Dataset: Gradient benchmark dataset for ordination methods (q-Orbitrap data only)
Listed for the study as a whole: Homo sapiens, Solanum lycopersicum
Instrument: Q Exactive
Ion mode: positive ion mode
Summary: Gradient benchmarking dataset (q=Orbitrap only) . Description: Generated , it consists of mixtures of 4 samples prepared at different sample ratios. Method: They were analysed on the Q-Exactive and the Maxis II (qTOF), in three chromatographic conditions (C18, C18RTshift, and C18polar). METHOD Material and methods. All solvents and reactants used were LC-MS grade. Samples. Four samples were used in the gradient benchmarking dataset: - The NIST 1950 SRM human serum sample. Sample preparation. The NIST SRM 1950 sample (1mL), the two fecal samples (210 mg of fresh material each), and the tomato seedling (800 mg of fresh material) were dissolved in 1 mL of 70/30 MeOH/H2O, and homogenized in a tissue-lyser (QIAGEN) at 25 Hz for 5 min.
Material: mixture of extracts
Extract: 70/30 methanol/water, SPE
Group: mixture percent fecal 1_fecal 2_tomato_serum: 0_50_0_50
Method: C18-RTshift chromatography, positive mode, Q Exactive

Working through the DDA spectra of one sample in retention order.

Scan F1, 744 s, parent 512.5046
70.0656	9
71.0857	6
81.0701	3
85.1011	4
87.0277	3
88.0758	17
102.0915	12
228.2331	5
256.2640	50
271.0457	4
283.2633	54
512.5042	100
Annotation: Composition C32H66NO3+; not identified further.
Peaks:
m/z 70.0656 C4H8N+
m/z 71.0857 C5H11+
m/z 81.0701 C6H9+
m/z 85.1011 C6H13+
m/z 88.0758 C4H10NO+
m/z 102.0915 C5H12NO+
m/z 228.2331 C14H30NO+
m/z 256.2640 C16H34NO+
m/z 283.2633 C18H35O2+
m/z 512.5042 C32H66NO3+ (precursor)

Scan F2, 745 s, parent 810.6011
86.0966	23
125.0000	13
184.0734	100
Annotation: Lipid: PC 38:4 (C46H84NO8P, [M+H]+).
Peaks:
m/z 86.0966 C5H12N+
m/z 125.0000 C2H6O4P+
m/z 184.0734 C5H15NO4P+

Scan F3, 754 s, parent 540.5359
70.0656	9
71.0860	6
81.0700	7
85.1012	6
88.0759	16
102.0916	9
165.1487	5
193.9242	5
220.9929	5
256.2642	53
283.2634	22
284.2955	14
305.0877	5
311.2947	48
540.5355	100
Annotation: Composition C34H70NO3+; not identified further.
Peaks:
m/z 70.0656 C4H8N+
m/z 71.0860 C5H11+
m/z 81.0700 C6H9+
m/z 85.1012 C6H13+
m/z 88.0759 C4H10NO+
m/z 102.0916 C5H12NO+
m/z 256.2642 C16H34NO+
m/z 283.2634 C18H35O2+
m/z 284.2955 C18H38NO+
m/z 311.2947 C20H39O2+
m/z 540.5355 C34H70NO3+ (precursor)

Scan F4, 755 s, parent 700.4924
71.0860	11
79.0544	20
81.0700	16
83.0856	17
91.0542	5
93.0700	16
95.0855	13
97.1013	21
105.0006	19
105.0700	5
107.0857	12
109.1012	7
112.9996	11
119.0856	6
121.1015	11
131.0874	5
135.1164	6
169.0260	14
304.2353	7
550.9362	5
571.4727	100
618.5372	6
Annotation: Likely formula C38H67O8P ([M+NH4]+, ion C38H71NO8P+).
Peaks:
m/z 71.0860 C5H11+
m/z 79.0544 C6H7+
m/z 81.0700 C6H9+
m/z 83.0856 C6H11+
m/z 91.0542 C7H7+
m/z 93.0700 C7H9+
m/z 95.0855 C7H11+
m/z 97.1013 C7H13+
m/z 105.0700 C8H9+
m/z 107.0857 C8H11+
m/z 109.1012 C8H13+
m/z 112.9996 CH6O4P+
m/z 119.0856 C9H11+
m/z 135.1164 C10H15+
m/z 169.0260 C4H10O5P+
m/z 571.4727 C37H63O4+
Structure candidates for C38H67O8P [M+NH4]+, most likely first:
0.28 CCC=CCC=CCC=CCCCCCCCC(=O)OC(COC(=O)CCCCCCCC=CCCCCCC)COP(=O)(O)OC
0.22 CCC=CCC=CCC=CCCCCCC(=O)OC(COC(=O)CCCCCCCC=CCCCCCCCC)COP(=O)(O)OC
0.06 CCC=CCC=CCC=CCCCCCCCCCC(=O)OC(COC(=O)CCCCCCCC=CCCCC)COP(=O)(O)OC
0.44 something else

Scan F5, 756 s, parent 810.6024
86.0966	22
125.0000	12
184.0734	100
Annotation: PC 38:4, C46H84NO8P, [M+H]+; phosphatidylcholine by its class-specific fragments.
Peaks:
m/z 86.0966 C5H12N+
m/z 125.0000 C2H6O4P+
m/z 184.0734 C5H15NO4P+

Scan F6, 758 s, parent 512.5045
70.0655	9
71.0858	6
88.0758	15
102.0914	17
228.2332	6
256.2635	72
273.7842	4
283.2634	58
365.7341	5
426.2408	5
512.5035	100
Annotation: Composition C32H66NO3+; not identified further.
Peaks:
m/z 70.0655 C4H8N+
m/z 71.0858 C5H11+
m/z 88.0758 C4H10NO+
m/z 102.0914 C5H12NO+
m/z 228.2332 C14H30NO+
m/z 256.2635 C16H34NO+
m/z 283.2634 C18H35O2+
m/z 512.5035 C32H66NO3+ (precursor)

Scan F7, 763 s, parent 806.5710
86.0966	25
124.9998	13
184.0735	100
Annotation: Fragments are those of a phosphatidylcholine. Mass fits PC 38:6, C46H80NO8P, as [M+H]+. Only the total of carbons and double bonds is known.
Peaks:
m/z 86.0966 C5H12N+
m/z 124.9998 C2H6O4P+
m/z 184.0735 C5H15NO4P+

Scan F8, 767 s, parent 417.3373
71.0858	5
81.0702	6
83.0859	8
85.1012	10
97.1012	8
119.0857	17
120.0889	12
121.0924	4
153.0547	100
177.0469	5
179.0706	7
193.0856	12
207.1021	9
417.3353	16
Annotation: Composition C27H45O3+; not identified further.
Peaks:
m/z 71.0858 C5H11+
m/z 81.0702 C6H9+
m/z 83.0859 C6H11+
m/z 85.1012 C6H13+
m/z 97.1012 C7H13+
m/z 119.0857 C9H11+
m/z 153.0547 C8H9O3+
m/z 179.0706 C10H11O3+
m/z 193.0856 C11H13O3+
m/z 207.1021 C12H15O3+
m/z 417.3353 C27H45O3+ (precursor)
